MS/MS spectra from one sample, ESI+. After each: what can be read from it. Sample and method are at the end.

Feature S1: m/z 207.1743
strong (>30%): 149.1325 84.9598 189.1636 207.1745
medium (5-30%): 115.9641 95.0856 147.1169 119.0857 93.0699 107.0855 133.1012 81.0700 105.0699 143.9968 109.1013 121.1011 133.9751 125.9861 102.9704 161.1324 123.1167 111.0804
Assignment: Ion formula C14H23O+; adduct and structure open. It comes off at 426 s.
Peak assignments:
  207.1745: C14H23O+ (precursor)
  189.1636: C14H21+ (loss of H2O)
  161.1324: C12H17+ (loss of C2H6O)
  149.1325: C11H17+ (loss of C3H6O)
  147.1169: C11H15+ (loss of C3H8O)
  133.1012: C10H13+ (loss of C4H10O)
  123.1167: C9H15+ (loss of C5H8O)
  121.1011: C9H13+ (loss of C5H10O)
  119.0857: C9H11+ (loss of C5H12O)
  111.0804: C7H11O+ (loss of C7H12)
  109.1013: C8H13+ (loss of C6H10O)
  107.0855: C8H11+
  105.0699: C8H9+
  95.0856: C7H11+
  93.0699: C7H9+
  81.0700: C6H9+

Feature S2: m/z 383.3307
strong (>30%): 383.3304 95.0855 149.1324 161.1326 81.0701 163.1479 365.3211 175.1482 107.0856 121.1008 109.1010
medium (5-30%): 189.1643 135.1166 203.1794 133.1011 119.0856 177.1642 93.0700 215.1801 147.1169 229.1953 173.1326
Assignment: Ion formula C27H43O+; adduct and structure open. Class: Steroids and steroid derivatives. It comes off at 426 s.
Peak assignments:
  383.3304: C27H43O+ (precursor)
  365.3211: C27H41+ (loss of H2O)
  229.1953: C17H25+
  215.1801: C16H23+
  203.1794: C15H23+
  189.1643: C14H21+
  177.1642: C13H21+
  175.1482: C13H19+
  173.1326: C13H17+
  163.1479: C12H19+
  161.1326: C12H17+
  149.1324: C11H17+
  147.1169: C11H15+
  135.1166: C10H15+
  133.1011: C10H13+
  121.1008: C9H13+
  119.0856: C9H11+
  109.1010: C8H13+
  107.0856: C8H11+
  95.0855: C7H11+
  93.0700: C7H9+
  81.0701: C6H9+

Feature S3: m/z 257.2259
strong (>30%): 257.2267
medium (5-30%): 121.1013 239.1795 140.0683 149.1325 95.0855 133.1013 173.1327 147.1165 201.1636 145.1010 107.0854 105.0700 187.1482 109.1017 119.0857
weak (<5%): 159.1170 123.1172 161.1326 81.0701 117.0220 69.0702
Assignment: Ion formula C19H29+; adduct and structure open. It comes off at 427 s.
Peak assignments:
  257.2267: C19H29+ (precursor)
  201.1636: C15H21+ (loss of C4H8)
  187.1482: C14H19+ (loss of C5H10)
  173.1327: C13H17+ (loss of C6H12)
  161.1326: C12H17+ (loss of C7H12)
  159.1170: C12H15+ (loss of C7H14)
  149.1325: C11H17+
  147.1165: C11H15+
  145.1010: C11H13+
  133.1013: C10H13+
  123.1172: C9H15+
  121.1013: C9H13+
  119.0857: C9H11+
  109.1017: C8H13+
  107.0854: C8H11+
  105.0700: C8H9+
  95.0855: C7H11+
  81.0701: C6H9+
  69.0702: C5H9+

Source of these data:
Source: Mus musculus
Acquired on: Q Exactive
Treatment: BBS (control)
Time: pre sleep deprivation
Latitude and longitude as deposited: 42.06 N, 87.67 W
Method: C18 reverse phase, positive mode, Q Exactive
Strain: C57BL/6N
Sleep: sleep deprivation
Material: stool
Extract: methanol-water (1:1)
Project: ONR Primary - Stool
Repository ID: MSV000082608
